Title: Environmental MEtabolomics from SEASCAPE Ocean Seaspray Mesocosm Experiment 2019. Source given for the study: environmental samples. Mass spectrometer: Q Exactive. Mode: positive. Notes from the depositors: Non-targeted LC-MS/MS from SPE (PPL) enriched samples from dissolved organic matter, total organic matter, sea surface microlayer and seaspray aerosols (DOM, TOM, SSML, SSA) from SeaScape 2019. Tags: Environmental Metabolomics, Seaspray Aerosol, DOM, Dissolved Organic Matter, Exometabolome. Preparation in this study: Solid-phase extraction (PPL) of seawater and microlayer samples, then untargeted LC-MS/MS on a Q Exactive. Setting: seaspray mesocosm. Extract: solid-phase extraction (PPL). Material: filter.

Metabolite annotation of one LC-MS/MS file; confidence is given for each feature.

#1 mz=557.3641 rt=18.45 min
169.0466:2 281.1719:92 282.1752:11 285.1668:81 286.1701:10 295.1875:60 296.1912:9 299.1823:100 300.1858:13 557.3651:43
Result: C28H54NaO9+; most likely C28H54O9 as [M+Na]+. No structure assigned.
Annotated peaks: 281.1719 = C14H26NaO4+ | 285.1668 = C13H26NaO5+ | 295.1875 = C15H28NaO4+ | 299.1823 = C14H28NaO5+ | 557.3651 = precursor

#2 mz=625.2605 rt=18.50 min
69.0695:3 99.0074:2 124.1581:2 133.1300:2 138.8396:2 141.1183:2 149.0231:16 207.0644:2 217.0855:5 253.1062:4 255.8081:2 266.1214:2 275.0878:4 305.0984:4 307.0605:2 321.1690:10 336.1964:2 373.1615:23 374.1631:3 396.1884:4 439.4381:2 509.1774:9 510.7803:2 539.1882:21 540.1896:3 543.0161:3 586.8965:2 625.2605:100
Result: C32H42NaO11+; most likely C32H42O11 as [M+Na]+. No structure assigned.
Annotated peaks: 69.0695 = C5H9+ | 99.0074 = C4H3O3+ | 149.0231 = C8H5O3+ | 207.0644 = C11H11O4+ | 217.0855 = C13H13O3+ | 253.1062 = C13H17O5+ | 275.0878 = C13H16NaO5+ | 305.0984 = C14H18NaO6+ | 321.1690 = C18H25O5+ | 373.1615 = C19H26NaO6+ | 396.1884 = C22H29NaO5+• | 509.1774 = C26H30NaO9+ | 625.2605 = precursor

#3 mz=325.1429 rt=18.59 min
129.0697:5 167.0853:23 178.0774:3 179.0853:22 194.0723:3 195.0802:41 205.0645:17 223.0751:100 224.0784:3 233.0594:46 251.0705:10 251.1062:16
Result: C20H21O4+; most likely C20H20O4 as [M+H]+. No structure assigned.
Annotated peaks: 129.0697 = C10H9+ | 167.0853 = C13H11+ | 179.0853 = C14H11+ | 195.0802 = C14H11O+ | 205.0645 = C15H9O+ | 223.0751 = C15H11O2+ | 251.0705 = C16H11O3+ (C4H10O lost) | 251.1062 = C17H15O2+ (C3H6O2 lost)
Chance of each structure for C20H20O4 [M+H]+: diethyl (E)-2,3-diphenylbut-2-enedioate, CCOC(=O)C(=C(C(=O)OCC)c1ccccc1)c1ccccc1, p=0.34 | none of these, p=0.66

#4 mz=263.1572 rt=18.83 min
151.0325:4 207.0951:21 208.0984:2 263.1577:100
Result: C15H23N2S+; most likely C15H22N2S as [M+H]+. No structure assigned.
Annotated peaks: 151.0325 = C7H7N2S+ | 207.0951 = C11H15N2S+ (C4H8 lost) | 263.1577 = precursor
Chance of each structure for C15H22N2S [M+H]+: N,N-dibutyl-1,3-benzothiazol-2-amine, CCCCN(CCCC)c1nc2ccccc2s1, p=0.49 | 1-butyl-2-butylsulfanylbenzimidazole, CCCCSc1nc2ccccc2n1CCCC, p=0.03 | none of these, p=0.48

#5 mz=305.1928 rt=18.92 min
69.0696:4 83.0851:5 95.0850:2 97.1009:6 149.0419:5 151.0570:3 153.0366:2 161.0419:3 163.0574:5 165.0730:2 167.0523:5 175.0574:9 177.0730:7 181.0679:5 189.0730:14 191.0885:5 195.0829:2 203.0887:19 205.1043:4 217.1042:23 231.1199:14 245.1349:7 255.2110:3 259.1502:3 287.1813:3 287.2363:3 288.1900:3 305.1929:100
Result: Ion formula probably C19H29OS+.
Annotated peaks: 69.0696 = C5H9+ | 83.0851 = C6H11+ | 95.0850 = C7H11+ | 97.1009 = C7H13+ | 149.0419 = C9H9S+ | 151.0570 = C9H11S+ | 153.0366 = C8H9OS+ | 161.0419 = C10H9S+ | 163.0574 = C10H11S+ | 165.0730 = C10H13S+ | 167.0523 = C9H11OS+ | 175.0574 = C11H11S+ | 177.0730 = C11H13S+ | 181.0679 = C10H13OS+ | 189.0730 = C12H13S+ | 191.0885 = C12H15S+ | 195.0829 = C11H15OS+ | 203.0887 = C13H15S+ | 205.1043 = C13H17S+ | 217.1042 = C14H17S+ (C5H12O lost) | 231.1199 = C15H19S+ (C4H10O lost) | 245.1349 = C16H21S+ (C3H8O lost) | 255.2110 = C19H27+ (H2OS lost) | 259.1502 = C17H23S+ (C2H6O lost) | 287.1813 = C19H27S+ (H2O lost) | 288.1900 = C19H28S+• | 305.1929 = precursor

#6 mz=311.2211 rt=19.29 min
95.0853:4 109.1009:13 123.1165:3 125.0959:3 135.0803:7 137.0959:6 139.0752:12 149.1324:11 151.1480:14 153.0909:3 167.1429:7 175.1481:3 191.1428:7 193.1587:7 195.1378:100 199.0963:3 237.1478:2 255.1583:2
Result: Composition C18H31O4+; not identified further.
Annotated peaks: 109.1009 = C8H13+ | 135.0803 = C9H11O+ | 137.0959 = C9H13O+ | 139.0752 = C8H11O2+ | 149.1324 = C11H17+ | 151.1480 = C11H19+ | 167.1429 = C11H19O+ | 191.1428 = C13H19O+ | 193.1587 = C13H21O+ | 195.1378 = C12H19O2+

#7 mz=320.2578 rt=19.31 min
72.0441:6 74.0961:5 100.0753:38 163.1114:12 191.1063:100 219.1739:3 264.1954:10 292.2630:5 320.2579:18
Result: Composition C20H34NO2+; not identified further.
Annotated peaks: 72.0441 = C3H6NO+ | 74.0961 = C4H12N+ | 100.0753 = C5H10NO+ | 163.1114 = C11H15O+ | 191.1063 = C12H15O2+ | 264.1954 = C16H26NO2+ (C4H8 lost) | 292.2630 = C19H34NO+ (CO lost) | 320.2579 = precursor

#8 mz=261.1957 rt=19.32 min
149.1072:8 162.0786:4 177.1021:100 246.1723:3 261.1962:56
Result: Composition C16H25N2O+; not identified further.
Annotated peaks: 149.1072 = C9H13N2+ | 177.1021 = C10H13N2O+ (C6H12 lost) | 261.1962 = precursor

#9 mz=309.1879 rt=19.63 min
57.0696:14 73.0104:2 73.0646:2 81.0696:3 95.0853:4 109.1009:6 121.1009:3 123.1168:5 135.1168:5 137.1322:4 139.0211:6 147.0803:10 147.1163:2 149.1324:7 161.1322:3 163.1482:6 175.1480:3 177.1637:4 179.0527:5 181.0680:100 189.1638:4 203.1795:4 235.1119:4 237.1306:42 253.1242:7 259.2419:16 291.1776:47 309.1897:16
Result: Ion formula probably C18H29O2S+.
Annotated peaks: 57.0696 = C4H9+ | 109.1009 = C8H13+ | 123.1168 = C9H15+ | 135.1168 = C10H15+ | 139.0211 = C7H7OS+ | 147.0803 = C10H11O+ | 149.1324 = C11H17+ | 163.1482 = C12H19+ | 179.0527 = C10H11OS+ | 181.0680 = C10H13OS+ | 237.1306 = C14H21OS+ (C4H8O lost) | 253.1242 = C14H21O2S+ (C4H8 lost) | 291.1776 = C18H27OS+ (H2O lost) | 309.1897 = precursor

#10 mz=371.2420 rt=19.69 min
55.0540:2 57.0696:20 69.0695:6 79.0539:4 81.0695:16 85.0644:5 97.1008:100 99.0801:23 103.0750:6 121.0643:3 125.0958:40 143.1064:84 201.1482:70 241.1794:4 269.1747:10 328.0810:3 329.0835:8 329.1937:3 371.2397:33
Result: Composition C20H35O6+; not identified further.
Annotated peaks: 57.0696 = C4H9+ | 69.0695 = C5H9+ | 81.0695 = C6H9+ | 85.0644 = C5H9O+ | 97.1008 = C7H13+ | 99.0801 = C6H11O+ | 103.0750 = C5H11O2+ | 125.0958 = C8H13O+ | 143.1064 = C8H15O2+ | 201.1482 = C11H21O3+ | 269.1747 = C15H25O4+ | 371.2397 = precursor

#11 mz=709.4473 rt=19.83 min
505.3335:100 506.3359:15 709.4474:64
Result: Unknown.

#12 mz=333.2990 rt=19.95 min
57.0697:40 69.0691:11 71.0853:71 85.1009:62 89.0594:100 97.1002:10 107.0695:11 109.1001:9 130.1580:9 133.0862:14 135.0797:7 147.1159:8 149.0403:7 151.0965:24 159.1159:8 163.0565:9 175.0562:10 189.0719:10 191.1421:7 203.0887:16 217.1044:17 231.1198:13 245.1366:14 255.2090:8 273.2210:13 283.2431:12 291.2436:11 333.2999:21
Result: C19H41O4+; most likely C19H40O4 as [M+H]+. No structure assigned. Likely class: Organooxygen compounds.
Annotated peaks: 57.0697 = C4H9+ | 69.0691 = C5H9+ | 71.0853 = C5H11+ | 85.1009 = C6H13+ | 97.1002 = C7H13+ | 107.0695 = C4H11O3+ | 109.1001 = C8H13+ | 147.1159 = C11H15+ | 151.0965 = C6H15O4+ | 333.2999 = precursor
Chance of each structure for C19H40O4 [M+H]+: 2-[2-(2-tridecoxyethoxy)ethoxy]ethanol, CCCCCCCCCCCCCOCCOCCOCCO, p=0.27 | 2-[2-[2-(11-methyldodecoxy)ethoxy]ethoxy]ethanol, CC(C)CCCCCCCCCCOCCOCCOCCO, p=0.13 | none of these, p=0.60
